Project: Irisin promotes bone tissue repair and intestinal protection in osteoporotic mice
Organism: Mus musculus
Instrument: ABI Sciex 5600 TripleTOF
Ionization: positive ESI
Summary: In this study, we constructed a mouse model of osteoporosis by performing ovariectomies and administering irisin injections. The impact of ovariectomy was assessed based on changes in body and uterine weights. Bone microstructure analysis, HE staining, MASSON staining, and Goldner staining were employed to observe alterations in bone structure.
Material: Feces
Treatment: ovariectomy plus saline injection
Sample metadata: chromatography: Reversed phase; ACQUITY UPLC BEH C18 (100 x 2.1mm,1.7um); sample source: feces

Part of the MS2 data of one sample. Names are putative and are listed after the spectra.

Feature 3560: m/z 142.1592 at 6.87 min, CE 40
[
picco 142.159 int. 100.0 [C9H20N+ precursor]
picco 118.968 int. 1.5
picco 113.964 int. 2.1
picco 100.112 int. 0.7
picco 99.136 int. 0.7
picco 97.102 int. 2.2 [C7H13+ (loss of C2H7N)]
picco 86.097 int. 0.6
picco 84.081 int. 0.5
picco 72.938 int. 1.3
picco 72.082 int. 2.4 [C4H10N+ (loss of C5H10)]
picco 69.070 int. 2.4 [C5H9+ (loss of C4H11N)]
picco 59.069 int. 0.7
picco 58.066 int. 38.3 [C3H8N+ (loss of C6H12)]
picco 56.943 int. 0.8
picco 55.055 int. 10.8 [C4H7+ (loss of C5H13N)]
]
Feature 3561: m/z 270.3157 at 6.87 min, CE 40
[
picco 270.316 int. 100.0 [C18H40N+ precursor]
picco 121.065 int. 1.0
picco 99.136 int. 1.5
picco 97.102 int. 0.8
picco 95.086 int. 1.3
picco 93.070 int. 1.3
picco 85.102 int. 11.3 [C6H13+ (loss of C12H27N)]
picco 81.070 int. 0.9
picco 71.086 int. 21.0 [C5H11+ (loss of C13H29N)]
picco 69.070 int. 1.8 [C5H9+]
picco 67.055 int. 0.9
picco 57.071 int. 35.6 [C4H9+]
picco 55.055 int. 0.8
]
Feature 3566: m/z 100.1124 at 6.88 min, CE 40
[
picco 100.112 int. 100.0 [C6H14N+ precursor]
picco 83.086 int. 0.7
picco 82.074 int. 2.4
picco 80.058 int. 0.5
picco 56.058 int. 0.7
picco 55.055 int. 33.5 [C4H7+ (loss of C2H7N)]
picco 53.039 int. 0.6
]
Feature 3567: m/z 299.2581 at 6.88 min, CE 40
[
picco 263.236 int. 39.6
picco 245.226 int. 26.4 [C18H29+ (loss of 3 H2O)]
picco 135.117 int. 21.3 [C10H15+ (loss of C8H20O3)]
picco 133.101 int. 23.6 [C10H13+ (loss of C8H22O3)]
picco 121.101 int. 31.8 [C9H13+ (loss of C9H22O3)]
picco 111.117 int. 33.3 [C8H15+ (loss of C10H20O3)]
picco 109.102 int. 45.3 [C8H13+ (loss of C10H22O3)]
picco 107.086 int. 28.7 [C8H11+ (loss of C10H24O3)]
picco 97.102 int. 69.2 [C7H13+]
picco 95.086 int. 87.2 [C7H11+]
picco 93.070 int. 30.0 [C7H9+]
picco 83.086 int. 83.4 [C6H11+]
picco 81.071 int. 71.1 [C6H9+]
picco 71.086 int. 22.4 [C5H11+]
picco 69.071 int. 100.0 [C5H9+]
picco 67.055 int. 52.7 [C5H7+]
picco 57.071 int. 56.5 [C4H9+]
picco 55.055 int. 69.4 [C4H7+]
]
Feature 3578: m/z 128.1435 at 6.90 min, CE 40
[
picco 128.144 int. 100.0 [C8H18N+ precursor]
picco 100.112 int. 2.8 [C6H14N+ (loss of C2H4)]
picco 99.137 int. 1.0
picco 98.097 int. 1.7 [C6H12N+ (loss of C2H6)]
picco 84.081 int. 1.2 [C5H10N+ (loss of C3H8)]
picco 83.086 int. 0.8 [C6H11+ (loss of C2H7N)]
picco 74.097 int. 0.8 [C4H12N+ (loss of C4H6)]
picco 72.082 int. 2.1 [C4H10N+ (loss of C4H8)]
picco 67.946 int. 3.1
picco 67.942 int. 0.7
picco 58.066 int. 15.6 [C3H8N+ (loss of C5H10)]
picco 55.055 int. 5.3 [C4H7+ (loss of C4H11N)]
]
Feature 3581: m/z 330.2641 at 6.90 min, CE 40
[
picco 312.253 int. 28.6 [C18H34NO3+ (loss of H2O)]
picco 237.222 int. 7.0 [C16H29O+ (loss of C2H7NO3)]
picco 219.211 int. 7.0 [C16H27+ (loss of C2H9NO4)]
picco 135.117 int. 7.4 [C10H15+ (loss of C8H21NO4)]
picco 121.101 int. 9.8 [C9H13+]
picco 107.086 int. 6.8 [C8H11+]
picco 97.102 int. 11.5 [C7H13+]
picco 95.086 int. 10.2 [C7H11+]
picco 93.070 int. 7.3 [C7H9+]
picco 83.086 int. 14.9 [C6H11+]
picco 81.070 int. 13.1 [C6H9+]
picco 79.055 int. 5.4 [C6H7+]
picco 76.040 int. 100.0 [C2H6NO2+]
picco 71.086 int. 6.1 [C5H11+]
picco 69.071 int. 20.1 [C5H9+]
picco 67.055 int. 9.0 [C5H7+]
picco 57.071 int. 11.5 [C4H9+]
picco 55.055 int. 13.4 [C4H7+]
]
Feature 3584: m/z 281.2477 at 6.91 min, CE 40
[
picco 281.248 int. 20.7 [C18H33O2+ precursor]
picco 263.238 int. 27.4 [C18H31O+ (loss of H2O)]
picco 245.226 int. 32.8 [C18H29+ (loss of 2 H2O)]
picco 133.102 int. 20.9 [C10H13+ (loss of C8H20O2)]
picco 121.101 int. 20.0 [C9H13+ (loss of C9H20O2)]
picco 119.086 int. 20.0 [C9H11+ (loss of C9H22O2)]
picco 111.117 int. 22.8 [C8H15+ (loss of C10H18O2)]
picco 109.102 int. 32.6 [C8H13+ (loss of C10H20O2)]
picco 107.086 int. 19.4 [C8H11+ (loss of C10H22O2)]
picco 97.102 int. 63.9 [C7H13+ (loss of C11H20O2)]
picco 95.086 int. 65.0 [C7H11+ (loss of C11H22O2)]
picco 93.070 int. 23.3 [C7H9+ (loss of C11H24O2)]
picco 83.086 int. 69.9 [C6H11+ (loss of C12H22O2)]
picco 81.071 int. 59.3 [C6H9+]
picco 69.071 int. 100.0 [C5H9+]
picco 67.055 int. 41.5 [C5H7+]
picco 57.071 int. 24.9 [C4H9+]
picco 55.055 int. 61.0 [C4H7+]
]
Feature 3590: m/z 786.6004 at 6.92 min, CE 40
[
picco 786.597 int. 1.6 [C44H85NO8P+ precursor]
picco 185.077 int. 1.8
picco 184.073 int. 100.0 [C5H15NO4P+]
picco 125.000 int. 22.5 [C2H6O4P+]
picco 104.107 int. 2.0
picco 98.985 int. 3.8
picco 86.097 int. 31.2 [C5H12N+]
picco 71.074 int. 3.8
picco 60.082 int. 6.1 [C3H10N+]
]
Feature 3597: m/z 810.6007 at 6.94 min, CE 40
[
picco 810.603 int. 1.8 [C46H85NO8P+ precursor]
picco 185.077 int. 1.9
picco 184.073 int. 100.0 [C5H15NO4P+]
picco 125.000 int. 22.5 [C2H6O4P+]
picco 104.107 int. 2.2
picco 98.985 int. 3.9
picco 86.097 int. 31.9 [C5H12N+]
picco 71.074 int. 4.0
picco 60.082 int. 6.1 [C3H10N+]
]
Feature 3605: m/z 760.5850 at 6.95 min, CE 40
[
picco 760.585 int. 1.3 [C42H83NO8P+ precursor]
picco 185.077 int. 1.6
picco 184.073 int. 100.0 [C5H15NO4P+]
picco 125.000 int. 22.5 [C2H6O4P+]
picco 104.107 int. 2.0
picco 98.985 int. 3.7
picco 86.097 int. 32.5 [C5H12N+]
picco 71.074 int. 3.5
picco 60.082 int. 6.4 [C3H10N+]
]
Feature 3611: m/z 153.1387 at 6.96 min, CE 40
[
picco 153.139 int. 100.0 [C9H17N2+ precursor]
picco 135.117 int. 1.6
picco 131.094 int. 2.6
picco 111.044 int. 2.1
picco 109.102 int. 2.1 [C8H13+ (loss of CH4N2)]
picco 107.086 int. 2.0 [C8H11+ (loss of CH6N2)]
picco 99.105 int. 14.0
picco 98.097 int. 39.2 [C6H12N+ (loss of C3H5N)]
picco 97.065 int. 3.6
picco 95.086 int. 1.9 [C7H11+ (loss of C2H6N2)]
picco 93.070 int. 2.1 [C7H9+ (loss of C2H8N2)]
picco 84.081 int. 8.8 [C5H10N+ (loss of C4H7N)]
picco 83.061 int. 8.5 [C4H7N2+ (loss of C5H10)]
picco 83.050 int. 1.5
picco 79.055 int. 1.4
picco 69.071 int. 2.0 [C5H9+ (loss of C4H8N2)]
picco 56.050 int. 1.7 [C3H6N+ (loss of C6H11N)]
picco 55.055 int. 1.6 [C4H7+ (loss of C5H10N2)]
]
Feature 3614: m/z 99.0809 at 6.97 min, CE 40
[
picco 99.081 int. 16.5 [C6H11O+ precursor]
picco 83.086 int. 1.9
picco 82.074 int. 3.8
picco 81.070 int. 100.0 [C6H9+ (loss of H2O)]
picco 79.055 int. 26.6
picco 71.069 int. 1.6
picco 71.061 int. 6.1
picco 57.034 int. 3.7
picco 55.055 int. 57.2 [C4H7+ (loss of C2H4O)]
picco 53.039 int. 4.6 [C4H5+ (loss of C2H6O)]
]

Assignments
3560 (142.1592): Composition C9H20N+; not identified further.
3561 (270.3157): Composition C18H40N+; not identified further.
3566 (100.1124): Composition C6H14N+; not identified further.
3567 (299.2581): Composition C18H35O3+; not identified further.
3578 (128.1435): Composition C8H18N+; not identified further.
3581 (330.2641): [M+H]+ of 3-hydroxyhexadecanoyl glycine (C18H35NO4); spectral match. C(NC(=O)CC(O)CCCCCCCCCCCCC)C(=O)O Branching and double-bond position are not determined by this spectrum.
3584 (281.2477): Composition C18H33O2+; not identified further. Likely class: Fatty Acyls.
3590 (786.6004): Level 3: PC 36:2 | C44H84NO8P | [M+H]+.
3597 (810.6007): Level 3: PC 38:4 | C46H84NO8P | [M+H]+.
3605 (760.5850): phosphatidylcholine; PC 34:1; C42H82NO8P; [M+H]+.
3611 (153.1387): Composition C9H17N2+; not identified further.
3614 (99.0809): Composition C6H11O+; not identified further. Possibly formed in the source.
